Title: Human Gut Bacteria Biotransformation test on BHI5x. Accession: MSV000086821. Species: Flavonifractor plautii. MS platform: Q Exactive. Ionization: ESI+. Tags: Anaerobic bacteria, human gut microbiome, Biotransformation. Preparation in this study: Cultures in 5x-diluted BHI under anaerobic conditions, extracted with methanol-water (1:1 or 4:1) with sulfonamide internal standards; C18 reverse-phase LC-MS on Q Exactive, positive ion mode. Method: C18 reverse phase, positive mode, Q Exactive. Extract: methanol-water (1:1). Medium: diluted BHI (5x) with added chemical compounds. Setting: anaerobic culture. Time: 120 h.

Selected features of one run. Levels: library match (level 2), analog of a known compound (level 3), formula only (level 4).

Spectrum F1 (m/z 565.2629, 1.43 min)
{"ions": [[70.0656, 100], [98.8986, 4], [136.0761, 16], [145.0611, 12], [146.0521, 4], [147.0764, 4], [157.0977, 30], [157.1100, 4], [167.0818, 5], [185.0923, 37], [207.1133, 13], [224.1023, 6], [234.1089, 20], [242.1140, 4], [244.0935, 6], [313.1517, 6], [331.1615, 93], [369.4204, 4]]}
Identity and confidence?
Likely formula C25H36N6O9 ([M+H]+, ion C25H37N6O9+). Class: Polypeptides. Confidence 1.00.
Fragment ions: 331.1615 C13H23N4O6+; 313.1517 C13H21N4O5+; 244.0935 C9H14N3O5+; 242.1140 C10H16N3O4+; 234.1089 C8H16N3O5+; 207.1133 C11H15N2O2+; 185.0923 C8H13N2O3+; 167.0818 C8H11N2O2+; 157.0977 C7H13N2O2+; 147.0764 C5H11N2O3+; 145.0611 C5H9N2O3+; 136.0761 C8H10NO+; 70.0656 C4H8N+
Ranked candidates for C25H36N6O9 [M+H]+: CC(N)C(=O)NC(Cc1ccc(O)cc1)C(=O)N1CCCC1C(=O)NC(CO)C(=O)NCC(=O)NC(C)C(=O)O (in silico), p=0.17; something else, p=0.83

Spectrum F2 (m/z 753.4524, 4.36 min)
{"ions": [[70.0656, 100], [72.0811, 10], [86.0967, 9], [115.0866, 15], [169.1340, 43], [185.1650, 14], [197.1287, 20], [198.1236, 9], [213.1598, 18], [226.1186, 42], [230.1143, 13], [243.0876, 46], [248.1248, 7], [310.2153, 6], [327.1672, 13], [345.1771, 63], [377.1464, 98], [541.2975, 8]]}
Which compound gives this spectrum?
Likely formula C35H60N8O10 ([M+H]+, ion C35H61N8O10+). Confidence 0.95.
Fragment ions: 541.2975 C24H41N6O8+; 248.1248 C9H18N3O5+; 226.1186 C10H16N3O3+; 213.1598 C11H21N2O2+; 198.1236 C9H16N3O2+; 197.1287 C10H17N2O2+; 185.1650 C10H21N2O+; 169.1340 C9H17N2O+; 115.0866 C5H11N2O+; 86.0967 C5H12N+; 72.0811 C4H10N+; 70.0656 C4H8N+

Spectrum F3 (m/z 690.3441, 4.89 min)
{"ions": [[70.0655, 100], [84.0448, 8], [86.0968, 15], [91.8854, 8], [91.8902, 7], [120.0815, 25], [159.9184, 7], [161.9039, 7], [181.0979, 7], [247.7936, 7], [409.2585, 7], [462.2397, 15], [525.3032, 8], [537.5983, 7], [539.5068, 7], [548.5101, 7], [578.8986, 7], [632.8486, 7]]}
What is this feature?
Likely formula C30H49N7O10 ([M+Na]+, ion C30H49N7NaO10+). This ion alone may not settle the call. Confidence 0.93.
Fragment ions: 462.2397 C27H32N3O4+; 181.0979 C9H13N2O2+; 120.0815 C8H10N+; 86.0968 C5H12N+; 84.0448 C4H6NO+; 70.0655 C4H8N+

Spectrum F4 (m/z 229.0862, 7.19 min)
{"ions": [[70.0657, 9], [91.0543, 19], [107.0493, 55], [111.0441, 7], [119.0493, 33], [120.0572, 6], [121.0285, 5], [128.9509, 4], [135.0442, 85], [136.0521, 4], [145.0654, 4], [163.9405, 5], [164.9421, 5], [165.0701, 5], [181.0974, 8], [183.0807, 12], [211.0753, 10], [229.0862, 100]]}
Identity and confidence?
Putatively Resveratrol (C14H12O3, [M+H]+): Oc1ccc(C=Cc2cc(O)cc(O)c2)cc1. Compound class: Phenylpropanoids and polyketides / Stilbenes.
Fragment ions: 229.0862 C14H13O3+ precursor; 211.0753 C14H11O2+; 183.0807 C13H11O+; 165.0701 C13H9+; 145.0654 C10H9O+; 135.0442 C8H7O2+ (*C=Cc1cc(O)cc(O)c1); 121.0285 C7H5O2+; 119.0493 C8H7O+ (*C=Cc1ccc(O)cc1); 111.0441 C6H7O2+ (*c1cc(O)cc(O)c1); 107.0493 C7H7O+; 91.0543 C7H7+ benzyl/tropylium

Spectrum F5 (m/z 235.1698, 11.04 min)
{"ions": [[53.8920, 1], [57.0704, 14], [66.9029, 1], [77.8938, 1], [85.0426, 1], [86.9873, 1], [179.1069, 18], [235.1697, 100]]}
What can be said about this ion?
Likely formula C15H22O2 ([M+H]+, ion C15H23O2+). Confidence 0.95.
Fragment ions: 235.1697 C15H23O2+ precursor; 179.1069 C11H15O2+; 57.0704 C4H9+
Ranked candidates for C15H22O2 [M+H]+: 3,5-Ditert-butyl-4-hydroxybenzaldehyde, CC(C)(C)c1cc(C=O)cc(C(C)(C)C)c1O, p=0.46; 3,5-Di-tert-butylsalicylaldehyde, CC(C)(C)c1cc(C=O)c(O)c(C(C)(C)C)c1, p=0.08; 1-(4-butoxyphenyl)pentan-1-one, CCCCOc1ccc(C(=O)CCCC)cc1, p=0.04; something else, p=0.42

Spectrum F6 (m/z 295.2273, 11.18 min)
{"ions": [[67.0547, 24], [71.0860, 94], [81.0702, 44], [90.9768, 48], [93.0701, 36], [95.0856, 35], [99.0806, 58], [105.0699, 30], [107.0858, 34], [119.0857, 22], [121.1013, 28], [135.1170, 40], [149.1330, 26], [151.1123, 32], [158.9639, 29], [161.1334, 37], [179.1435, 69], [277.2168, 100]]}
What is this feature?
FA 18:3;O, C18H30O3, [M+H]+ (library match). Class: fatty acid.
Fragment ions: 277.2168 C18H29O2+; 179.1435 C12H19O+; 161.1334 C12H17+; 151.1123 C10H15O+; 149.1330 C11H17+; 135.1170 C10H15+; 121.1013 C9H13+; 119.0857 C9H11+; 107.0858 C8H11+; 105.0699 C8H9+; 99.0806 C6H11O+; 95.0856 C7H11+; 93.0701 C7H9+; 81.0702 C6H9+; 71.0860 C5H11+; 67.0547 C5H7+
